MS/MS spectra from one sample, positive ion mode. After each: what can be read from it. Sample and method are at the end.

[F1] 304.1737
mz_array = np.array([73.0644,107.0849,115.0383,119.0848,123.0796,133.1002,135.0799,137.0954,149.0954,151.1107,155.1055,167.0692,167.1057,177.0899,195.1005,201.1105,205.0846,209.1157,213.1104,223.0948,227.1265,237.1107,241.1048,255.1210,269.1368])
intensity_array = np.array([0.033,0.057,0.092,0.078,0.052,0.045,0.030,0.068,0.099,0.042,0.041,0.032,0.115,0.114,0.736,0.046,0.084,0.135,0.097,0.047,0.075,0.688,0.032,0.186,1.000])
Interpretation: The ion is C14H26NO6+. RT = 6.8 min.
Assigned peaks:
m/z 269.1368 C14H21O5+ (loss of H2O + NH3)
m/z 255.1210 C13H19O5+ (loss of CH7NO)
m/z 237.1107 C13H17O4+ (loss of CH9NO2)
m/z 227.1265 C12H19O4+ (loss of C2H7NO2)
m/z 223.0948 C12H15O4+ (loss of C2H11NO2)
m/z 213.1104 C11H17O4+ (loss of C3H9NO2)
m/z 209.1157 C12H17O3+ (loss of C2H9NO3)
m/z 205.0846 C12H13O3+ (loss of C2H13NO3)
m/z 201.1105 C10H17O4+ (loss of C4H9NO2)
m/z 195.1005 C11H15O3+ (loss of C3H11NO3)
m/z 177.0899 C11H13O2+ (loss of C3H13NO4)
m/z 167.1057 C10H15O2+ (loss of C4H11NO4)
m/z 155.1055 C9H15O2+ (loss of C5H11NO4)
m/z 151.1107 C10H15O+ (loss of C4H11NO5)
m/z 149.0954 C10H13O+ (loss of C4H13NO5)
m/z 137.0954 C9H13O+ (loss of C5H13NO5)
m/z 133.1002 C10H13+ (loss of C4H13NO6)
m/z 123.0796 C8H11O+ (loss of C6H15NO5)
m/z 119.0848 C9H11+ (loss of C5H15NO6)
m/z 115.0383 C5H7O3+ (loss of C9H19NO3)
m/z 107.0849 C8H11+ (loss of C6H15NO6)

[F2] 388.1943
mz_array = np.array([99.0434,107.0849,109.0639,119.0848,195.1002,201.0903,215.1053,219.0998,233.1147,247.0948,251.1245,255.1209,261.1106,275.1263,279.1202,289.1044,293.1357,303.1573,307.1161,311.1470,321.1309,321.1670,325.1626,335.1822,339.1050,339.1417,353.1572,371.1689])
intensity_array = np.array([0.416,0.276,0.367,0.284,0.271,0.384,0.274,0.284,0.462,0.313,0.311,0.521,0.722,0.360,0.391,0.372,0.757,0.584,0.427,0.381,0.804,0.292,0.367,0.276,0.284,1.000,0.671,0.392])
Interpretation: C18H30NO8+; most likely C18H26O8 as [M+NH4]+. No structure assigned. RT = 6.8 min.
Assigned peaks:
m/z 371.1689 C18H27O8+ (loss of NH3)
m/z 353.1572 C18H25O7+ (loss of H2O + NH3)
m/z 339.1417 C17H23O7+ (loss of CH7NO)
m/z 325.1626 C17H25O6+ (loss of CH5NO2)
m/z 321.1309 C17H21O6+ (loss of CH9NO2)
m/z 311.1470 C16H23O6+ (loss of C2H7NO2)
m/z 307.1161 C16H19O6+ (loss of C2H11NO2)
m/z 293.1357 C16H21O5+ (loss of C2H9NO3)
m/z 289.1044 C16H17O5+ (loss of C2H13NO3)
m/z 279.1202 C15H19O5+ (loss of C3H11NO3)
m/z 275.1263 C16H19O4+ (loss of C2H11NO4)
m/z 261.1106 C15H17O4+ (loss of C3H13NO4)
m/z 255.1209 C13H19O5+ (loss of C5H11NO3)
m/z 201.0903 C13H13O2+ (loss of C5H17NO6)
m/z 195.1002 C11H15O3+ (loss of C7H15NO5)
m/z 119.0848 C9H11+
m/z 109.0639 C7H9O+
m/z 107.0849 C8H11+
m/z 99.0434 C5H7O2+

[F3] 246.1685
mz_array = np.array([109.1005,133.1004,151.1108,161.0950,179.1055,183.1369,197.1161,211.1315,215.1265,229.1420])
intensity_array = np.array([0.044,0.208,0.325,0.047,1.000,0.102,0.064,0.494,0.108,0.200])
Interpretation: The ion is C12H24NO4+. RT = 6.8 min.
Assigned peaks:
m/z 229.1420 C12H21O4+ (loss of NH3)
m/z 215.1265 C11H19O4+ (loss of CH5N)
m/z 211.1315 C12H19O3+ (loss of H2O + NH3)
m/z 197.1161 C11H17O3+ (loss of CH7NO)
m/z 183.1369 C11H19O2+ (loss of CH5NO2)
m/z 179.1055 C11H15O2+ (loss of CH9NO2)
m/z 161.0950 C11H13O+ (loss of CH11NO3)
m/z 151.1108 C10H15O+ (loss of C2H9NO3)
m/z 133.1004 C10H13+ (loss of C2H11NO4)
m/z 109.1005 C8H13+ (loss of C4H11NO4)

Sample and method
Source given for the study: environmental samples
Sample: material: marine dissolved organic matter, PPL extract; extract: PPL solid-phase extraction; method: laboratory 30
Data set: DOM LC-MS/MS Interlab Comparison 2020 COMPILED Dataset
Tags: Dissolved Organic Matter, interlab comparison
